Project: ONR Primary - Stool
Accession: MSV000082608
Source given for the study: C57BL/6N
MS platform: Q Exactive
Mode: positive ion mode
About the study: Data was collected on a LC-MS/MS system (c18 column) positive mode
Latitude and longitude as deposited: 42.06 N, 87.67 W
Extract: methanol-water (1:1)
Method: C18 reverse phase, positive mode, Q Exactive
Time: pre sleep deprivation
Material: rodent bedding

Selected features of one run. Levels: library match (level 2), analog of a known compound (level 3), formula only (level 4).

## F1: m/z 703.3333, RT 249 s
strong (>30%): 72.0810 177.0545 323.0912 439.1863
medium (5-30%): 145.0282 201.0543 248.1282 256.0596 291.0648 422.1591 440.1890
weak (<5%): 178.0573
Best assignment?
Ion C38H47N4O9+, likely [M+H]+ of C38H46N4O9; structure open. Confidence 0.95.
Annotated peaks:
72.0810 C4H10N+
145.0282 C9H5O2+
177.0545 C10H9O3+
201.0543 C12H9O3+
248.1282 C14H18NO3+
256.0596 C14H10NO4+
291.0648 C18H11O4+
323.0912 C19H15O5+
422.1591 C24H24NO6+
439.1863 C24H27N2O6+

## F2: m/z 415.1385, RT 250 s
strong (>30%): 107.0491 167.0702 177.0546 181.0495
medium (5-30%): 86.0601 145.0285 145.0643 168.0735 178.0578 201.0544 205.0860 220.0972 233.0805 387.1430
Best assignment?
The ion is C22H23O8+. Confidence 0.96.
Structure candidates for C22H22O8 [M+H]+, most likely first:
COc1cc(C=C(C=O)C(C=O)=Cc2cc(OC)c(O)c(OC)c2)cc(OC)c1O: 0.25
not listed: 0.75
Annotated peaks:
107.0491 C7H7O+
145.0285 C9H5O2+
145.0643 C10H9O+
167.0702 C9H11O3+
177.0546 C10H9O3+
181.0495 C9H9O4+
201.0544 C12H9O3+
205.0860 C12H13O3+
233.0805 C13H13O4+
387.1430 C21H23O7+ (CO lost)

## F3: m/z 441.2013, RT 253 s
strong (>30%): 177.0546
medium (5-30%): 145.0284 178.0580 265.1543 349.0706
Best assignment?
[M+H]+ of C24H28N2O6. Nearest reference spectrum Diferuloyl putrescine, COc1cc(C=CC(=O)NCCCCNC(=O)C=Cc2ccc(O)c(OC)c2)ccc1O; the fit is partial, so an isomer is as likely.
Annotated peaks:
145.0284 C9H5O2+
177.0546 C10H9O3+
265.1543 C14H21N2O3+

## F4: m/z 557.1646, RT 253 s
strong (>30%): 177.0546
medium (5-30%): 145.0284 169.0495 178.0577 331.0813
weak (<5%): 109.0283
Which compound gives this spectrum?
The ion is C28H29O12+. Class: Cinnamic acids and derivatives. Confidence 0.91.
Annotated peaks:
109.0283 C6H5O2+
145.0284 C9H5O2+
169.0495 C8H9O4+
177.0546 C10H9O3+
331.0813 C17H15O7+

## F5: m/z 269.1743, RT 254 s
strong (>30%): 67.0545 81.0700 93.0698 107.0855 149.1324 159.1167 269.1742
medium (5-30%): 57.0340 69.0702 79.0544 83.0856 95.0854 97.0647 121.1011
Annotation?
Level 3: related to the [M+H-H2O]+ ion of Dodecanedioic acid, O=C(O)CCCCCCCCCCC(=O)O, with +C3H4O (+56.0262 Da). (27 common, 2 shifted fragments) That gives C15H25O4+. The link is tentative.
Annotated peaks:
57.0340 C3H5O+
67.0545 C5H7+
69.0702 C5H9+
79.0544 C6H7+
81.0700 C6H9+
83.0856 C6H11+
93.0698 C7H9+
95.0854 C7H11+
97.0647 C6H9O+
107.0855 C8H11+
121.1011 C9H13+
149.1324 C11H17+
159.1167 C12H15+
269.1742 precursor

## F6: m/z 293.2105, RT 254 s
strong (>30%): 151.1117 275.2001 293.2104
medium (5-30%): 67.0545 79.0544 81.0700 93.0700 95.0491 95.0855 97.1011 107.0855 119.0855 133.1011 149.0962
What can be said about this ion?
The ion is C18H29O3+. Confidence 1.00.
Annotated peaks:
67.0545 C5H7+
79.0544 C6H7+
81.0700 C6H9+
93.0700 C7H9+
95.0491 C6H7O+
95.0855 C7H11+
97.1011 C7H13+
107.0855 C8H11+
119.0855 C9H11+
133.1011 C10H13+
149.0962 C10H13O+
151.1117 C10H15O+
275.2001 C18H27O2+ (H2O lost)
293.2104 precursor

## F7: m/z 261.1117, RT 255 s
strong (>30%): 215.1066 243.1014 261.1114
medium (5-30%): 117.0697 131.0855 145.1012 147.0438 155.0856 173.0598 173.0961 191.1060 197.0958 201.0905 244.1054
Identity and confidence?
Ion C15H17O4+, likely [M+H]+ of C15H16O4; structure open. Confidence 0.93.
Annotated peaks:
117.0697 C9H9+
131.0855 C10H11+
145.1012 C11H13+
147.0438 C9H7O2+
155.0856 C12H11+
173.0598 C11H9O2+ (C4H8O2 lost)
173.0961 C12H13O+ (C3H4O3 lost)
191.1060 C12H15O2+ (C3H2O2 lost)
197.0958 C14H13O+ (CH2O2 + H2O lost)
201.0905 C13H13O2+ (C2H4O2 lost)
215.1066 C14H15O2+ (CH2O2 lost)
243.1014 C15H15O3+ (H2O lost)
261.1114 precursor

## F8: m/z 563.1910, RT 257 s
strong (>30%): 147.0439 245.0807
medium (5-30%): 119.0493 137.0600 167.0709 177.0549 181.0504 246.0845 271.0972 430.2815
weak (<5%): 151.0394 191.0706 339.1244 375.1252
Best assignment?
The ion is C31H31O10+. Confidence 0.95.
Structure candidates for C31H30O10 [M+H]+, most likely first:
COC(=O)C=Cc1cc(OC)c2c(c1)C(COC(=O)C=Cc1ccc(O)cc1)C(c1cc(OC)c(O)c(OC)c1)O2 (in silico): 0.08
COc1cc(C=C(C=O)C(=Cc2cc(OC)c(O)c(OC)c2)COC(=O)C=Cc2ccc(O)cc2)cc(OC)c1O (in silico): 0.06
not listed: 0.86
Annotated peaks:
119.0493 C8H7O+
137.0600 C8H9O2+
147.0439 C9H7O2+
151.0394 C8H7O3+
167.0709 C9H11O3+
177.0549 C10H9O3+
181.0504 C9H9O4+
191.0706 C11H11O3+
245.0807 C14H13O4+
271.0972 C16H15O4+

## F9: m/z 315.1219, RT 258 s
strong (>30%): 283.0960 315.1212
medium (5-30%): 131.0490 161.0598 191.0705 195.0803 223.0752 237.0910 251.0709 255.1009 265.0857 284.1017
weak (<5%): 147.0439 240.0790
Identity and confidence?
Ion formula probably C18H19O5+. Possibly formed in the source. Confidence 0.62.
Annotated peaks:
131.0490 C9H7O+
147.0439 C9H7O2+
161.0598 C10H9O2+
191.0705 C11H11O3+
195.0803 C14H11O+
223.0752 C15H11O2+ (C3H8O3 lost)
237.0910 C16H13O2+ (C2H6O3 lost)
251.0709 C16H11O3+ (C2H8O2 lost)
255.1009 C16H15O3+ (C2H4O2 lost)
265.0857 C17H13O3+ (CH6O2 lost)
283.0960 C17H15O4+ (CH4O lost)
315.1212 precursor

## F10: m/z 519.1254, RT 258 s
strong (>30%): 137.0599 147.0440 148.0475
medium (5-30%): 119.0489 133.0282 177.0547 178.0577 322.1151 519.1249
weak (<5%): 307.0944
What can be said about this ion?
Unassigned.

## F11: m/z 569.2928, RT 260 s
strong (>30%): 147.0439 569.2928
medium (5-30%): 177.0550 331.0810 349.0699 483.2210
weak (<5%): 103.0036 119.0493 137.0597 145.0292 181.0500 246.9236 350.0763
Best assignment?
No annotation.

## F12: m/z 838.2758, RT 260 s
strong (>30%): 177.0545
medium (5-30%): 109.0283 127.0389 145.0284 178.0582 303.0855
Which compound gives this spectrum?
Smiglaside C (Not validated), COc1cc(C=CC(=O)OCC2OC(CO)(OC3OC(COC(C)=O)C(OC(C)=O)C(O)C3OC(C)=O)C(OC(=O)C=Cc3ccc(O)c(OC)c3)C2O)ccc1O or a close isomer (C38H44O20, [M+NH4]+). Class: Carboxylic acids and derivatives. Confidence 0.99.
Structure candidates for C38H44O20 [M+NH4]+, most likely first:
Smiglaside C (Not validated), COc1cc(C=CC(=O)OCC2OC(CO)(OC3OC(COC(C)=O)C(OC(C)=O)C(O)C3OC(C)=O)C(OC(=O)C=Cc3ccc(O)c(OC)c3)C2O)ccc1O: 0.35
COc1cc(C=CC(=O)OCC2OC(COC(C)=O)(OC3OC(COC(C)=O)C(O)C(O)C3O)C(OC(=O)C=Cc3ccc(O)c(OC)c3)C2OC(C)=O)ccc1O: 0.03
not listed: 0.62
Annotated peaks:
109.0283 C6H5O2+
127.0389 C6H7O3+
145.0284 C9H5O2+
177.0545 C10H9O3+
303.0855 C16H15O6+

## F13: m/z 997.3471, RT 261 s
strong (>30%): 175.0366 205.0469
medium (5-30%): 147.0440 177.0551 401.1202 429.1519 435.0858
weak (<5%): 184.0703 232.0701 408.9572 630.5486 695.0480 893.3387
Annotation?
Unassigned.

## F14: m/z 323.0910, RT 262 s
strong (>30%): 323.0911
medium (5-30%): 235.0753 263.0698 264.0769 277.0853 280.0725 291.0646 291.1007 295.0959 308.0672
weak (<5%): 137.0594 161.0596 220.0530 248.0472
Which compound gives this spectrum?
The ion is C19H15O5+. Confidence 1.00.
Annotated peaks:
137.0594 C8H9O2+
161.0596 C10H9O2+
235.0753 C16H11O2+ (C3H4O3 lost)
263.0698 C17H11O3+ (C2H4O2 lost)
277.0853 C18H13O3+ (CH2O2 lost)
280.0725 C17H12O4+•
291.0646 C18H11O4+ (CH4O lost)
295.0959 C18H15O4+ (CO lost)
308.0672 C18H12O5+•
323.0911 precursor

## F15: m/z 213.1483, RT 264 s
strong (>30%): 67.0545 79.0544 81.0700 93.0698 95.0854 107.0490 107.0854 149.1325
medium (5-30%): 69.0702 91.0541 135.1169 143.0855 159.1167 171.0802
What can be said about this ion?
The ion is C12H21O3+. Confidence 1.00.
Annotated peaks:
67.0545 C5H7+
69.0702 C5H9+
79.0544 C6H7+
81.0700 C6H9+
91.0541 C7H7+
93.0698 C7H9+
95.0854 C7H11+
107.0490 C7H7O+
107.0854 C8H11+
135.1169 C10H15+ (C2H6O3 lost)
143.0855 C11H11+ (CH10O3 lost)
149.1325 C11H17+ (CH2O2 + H2O lost)
159.1167 C12H15+ (3 H2O lost)

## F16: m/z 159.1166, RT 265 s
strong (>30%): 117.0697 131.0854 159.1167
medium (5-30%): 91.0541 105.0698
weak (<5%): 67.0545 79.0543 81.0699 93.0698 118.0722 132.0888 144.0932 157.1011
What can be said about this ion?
The ion is C12H15+. Confidence 1.00.
Annotated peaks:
67.0545 C5H7+ (C7H8 lost)
79.0543 C6H7+ (C6H8 lost)
81.0699 C6H9+ (C6H6 lost)
91.0541 C7H7+ (C5H8 lost)
93.0698 C7H9+ (C5H6 lost)
105.0698 C8H9+ (C4H6 lost)
117.0697 C9H9+ (C3H6 lost)
131.0854 C10H11+ (C2H4 lost)
159.1167 precursor

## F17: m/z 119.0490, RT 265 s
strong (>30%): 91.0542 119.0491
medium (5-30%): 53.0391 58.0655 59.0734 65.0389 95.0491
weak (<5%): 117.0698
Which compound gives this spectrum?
The ion is C8H7O+. Confidence 1.00.
Annotated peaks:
53.0391 C4H5+ (C4H2O lost)
65.0389 C5H5+ (C3H2O lost)
91.0542 C7H7+ (CO lost)
119.0491 precursor

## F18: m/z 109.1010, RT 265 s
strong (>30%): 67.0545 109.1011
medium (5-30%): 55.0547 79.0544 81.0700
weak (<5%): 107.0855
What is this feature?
The ion is C8H13+. Confidence 1.00.
Annotated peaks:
55.0547 C4H7+ (C4H6 lost)
67.0545 C5H7+ (C3H6 lost)
79.0544 C6H7+ (C2H6 lost)
81.0700 C6H9+ (C2H4 lost)
109.1011 precursor

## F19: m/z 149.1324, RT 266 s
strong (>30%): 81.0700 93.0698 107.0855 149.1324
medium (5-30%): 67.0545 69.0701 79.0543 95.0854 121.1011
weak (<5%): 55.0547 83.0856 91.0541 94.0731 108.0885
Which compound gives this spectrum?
The ion is C11H17+. Confidence 1.00.
Annotated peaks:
55.0547 C4H7+ (C7H10 lost)
67.0545 C5H7+ (C6H10 lost)
69.0701 C5H9+ (C6H8 lost)
79.0543 C6H7+ (C5H10 lost)
81.0700 C6H9+ (C5H8 lost)
83.0856 C6H11+ (C5H6 lost)
91.0541 C7H7+ (C4H10 lost)
93.0698 C7H9+ (C4H8 lost)
95.0854 C7H11+ (C4H6 lost)
107.0855 C8H11+ (C3H6 lost)
121.1011 C9H13+ (C2H4 lost)
149.1324 precursor

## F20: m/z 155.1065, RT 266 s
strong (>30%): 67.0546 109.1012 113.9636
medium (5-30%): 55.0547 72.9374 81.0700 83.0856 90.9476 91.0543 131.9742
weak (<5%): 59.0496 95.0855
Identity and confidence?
Ion C9H15O2+, likely [M+H]+ of C9H14O2; structure open. Confidence 0.92.
Annotated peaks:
55.0547 C4H7+
59.0496 C3H7O+ (C6H8O lost)
67.0546 C5H7+ (C4H8O2 lost)
81.0700 C6H9+ (C3H6O2 lost)
83.0856 C6H11+ (C3H4O2 lost)
91.0543 C7H7+ (C2H8O2 lost)
95.0855 C7H11+ (C2H4O2 lost)
109.1012 C8H13+ (CH2O2 lost)

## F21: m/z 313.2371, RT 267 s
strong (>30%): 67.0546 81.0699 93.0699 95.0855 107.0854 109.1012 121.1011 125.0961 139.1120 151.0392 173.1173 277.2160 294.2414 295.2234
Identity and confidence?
The ion is C18H33O4+. Confidence 1.00.
Annotated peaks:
67.0546 C5H7+
81.0699 C6H9+
93.0699 C7H9+
95.0855 C7H11+
107.0854 C8H11+
109.1012 C8H13+
121.1011 C9H13+
125.0961 C8H13O+
139.1120 C9H15O+
173.1173 C9H17O3+
277.2160 C18H29O2+ (2 H2O lost)

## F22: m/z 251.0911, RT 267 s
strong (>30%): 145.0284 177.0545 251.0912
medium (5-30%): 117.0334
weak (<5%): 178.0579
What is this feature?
The ion is C13H15O5+. Confidence 1.00.
Structure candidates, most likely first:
COc1cc(C=CC(=O)OCC2CO2)ccc1O as [M+H]+: 0.17
1-feruloyl-glycerol, COc1cc(C=CC(=O)OCC(O)CO)ccc1O as [M+H-H2O]+: 0.16
not listed: 0.67
Annotated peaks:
117.0334 C8H5O+
145.0284 C9H5O2+
177.0545 C10H9O3+ (C3H6O2 lost)
251.0912 precursor

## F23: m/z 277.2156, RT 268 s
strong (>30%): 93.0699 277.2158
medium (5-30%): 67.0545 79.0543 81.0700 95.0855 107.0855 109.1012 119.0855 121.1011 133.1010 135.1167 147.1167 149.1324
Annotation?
The ion is C18H29O2+. Confidence 1.00. May be an in-source fragment of F21.
Annotated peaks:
67.0545 C5H7+
79.0543 C6H7+
81.0700 C6H9+
93.0699 C7H9+
95.0855 C7H11+
107.0855 C8H11+
109.1012 C8H13+
119.0855 C9H11+
121.1011 C9H13+
133.1010 C10H13+
135.1167 C10H15+
147.1167 C11H15+
149.1324 C11H17+
277.2158 precursor

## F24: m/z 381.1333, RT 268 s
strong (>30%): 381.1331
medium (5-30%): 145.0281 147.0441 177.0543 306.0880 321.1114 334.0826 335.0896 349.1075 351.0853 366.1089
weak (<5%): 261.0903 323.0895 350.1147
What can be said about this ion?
The ion is C22H21O6+. Confidence 0.96.
Annotated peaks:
145.0281 C9H5O2+
147.0441 C9H7O2+
177.0543 C10H9O3+
261.0903 C18H13O2+
306.0880 C19H14O4+•
321.1114 C20H17O4+ (C2H4O2 lost)
334.0826 C20H14O5+•
349.1075 C21H17O5+ (CH4O lost)
350.1147 C21H18O5+•
351.0853 C20H15O6+ (C2H6 lost)
366.1089 C21H18O6+•
381.1331 precursor

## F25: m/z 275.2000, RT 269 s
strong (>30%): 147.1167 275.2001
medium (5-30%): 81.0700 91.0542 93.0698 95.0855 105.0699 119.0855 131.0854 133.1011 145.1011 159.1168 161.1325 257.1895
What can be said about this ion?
The ion is C18H27O2+. Confidence 1.00.
Annotated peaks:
81.0700 C6H9+
91.0542 C7H7+
93.0698 C7H9+
95.0855 C7H11+
105.0699 C8H9+
119.0855 C9H11+
131.0854 C10H11+
133.1011 C10H13+
145.1011 C11H13+
147.1167 C11H15+
159.1168 C12H15+
161.1325 C12H17+
257.1895 C18H25O+ (H2O lost)
275.2001 precursor

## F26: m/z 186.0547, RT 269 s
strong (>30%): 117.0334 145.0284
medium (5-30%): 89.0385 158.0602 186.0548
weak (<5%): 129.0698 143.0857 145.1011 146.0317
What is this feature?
The ion is C11H8NO2+. Confidence 1.00.
Annotated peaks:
89.0385 C7H5+ (C4H3NO2 lost)
117.0334 C8H5O+ (C3H3NO lost)
145.0284 C9H5O2+ (C2H3N lost)
158.0602 C10H8NO+ (CO lost)
186.0548 precursor

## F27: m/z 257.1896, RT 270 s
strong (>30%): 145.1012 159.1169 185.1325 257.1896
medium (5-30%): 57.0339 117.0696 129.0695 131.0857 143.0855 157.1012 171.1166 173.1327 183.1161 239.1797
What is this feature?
The ion is C18H25O+. Confidence 1.00.
Annotated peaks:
57.0339 C3H5O+
117.0696 C9H9+
129.0695 C10H9+
131.0857 C10H11+
143.0855 C11H11+
145.1012 C11H13+
157.1012 C12H13+
159.1169 C12H15+ (C6H10O lost)
171.1166 C13H15+ (C5H10O lost)
173.1327 C13H17+ (C5H8O lost)
183.1161 C14H15+ (C4H10O lost)
185.1325 C14H17+ (C4H8O lost)
239.1797 C18H23+ (H2O lost)
257.1896 precursor

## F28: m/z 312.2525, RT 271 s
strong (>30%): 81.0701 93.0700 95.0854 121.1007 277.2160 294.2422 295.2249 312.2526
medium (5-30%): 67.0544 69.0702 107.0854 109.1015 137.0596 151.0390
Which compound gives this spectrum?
The ion is C18H34NO3+. Confidence 1.00.
Annotated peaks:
67.0544 C5H7+
69.0702 C5H9+
81.0701 C6H9+
93.0700 C7H9+
95.0854 C7H11+
107.0854 C8H11+
109.1015 C8H13+
121.1007 C9H13+
137.0596 C8H9O2+
277.2160 C18H29O2+ (H2O + NH3 lost)
294.2422 C18H32NO2+ (H2O lost)
312.2526 precursor

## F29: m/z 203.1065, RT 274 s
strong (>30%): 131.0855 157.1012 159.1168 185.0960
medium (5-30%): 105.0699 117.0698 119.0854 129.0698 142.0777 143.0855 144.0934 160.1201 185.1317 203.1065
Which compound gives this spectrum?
The ion is C13H15O2+. Confidence 1.00.
Annotated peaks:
105.0699 C8H9+ (C5H6O2 lost)
117.0698 C9H9+ (C4H6O2 lost)
119.0854 C9H11+ (C4H4O2 lost)
129.0698 C10H9+ (C3H6O2 lost)
131.0855 C10H11+ (C3H4O2 lost)
143.0855 C11H11+ (C2H4O2 lost)
144.0934 C11H12+•
157.1012 C12H13+ (CH2O2 lost)
159.1168 C12H15+ (CO2 lost)
185.0960 C13H13O+ (H2O lost)
203.1065 precursor

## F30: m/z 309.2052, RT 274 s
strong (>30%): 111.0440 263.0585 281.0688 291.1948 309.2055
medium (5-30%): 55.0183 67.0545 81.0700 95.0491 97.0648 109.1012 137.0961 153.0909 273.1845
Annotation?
The ion is C18H29O4+. Confidence 1.00.
Annotated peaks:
55.0183 C3H3O+
67.0545 C5H7+
81.0700 C6H9+
95.0491 C6H7O+
97.0648 C6H9O+
109.1012 C8H13+
111.0440 C6H7O2+
137.0961 C9H13O+
153.0909 C9H13O2+
273.1845 C18H25O2+ (2 H2O lost)
291.1948 C18H27O3+ (H2O lost)
309.2055 precursor
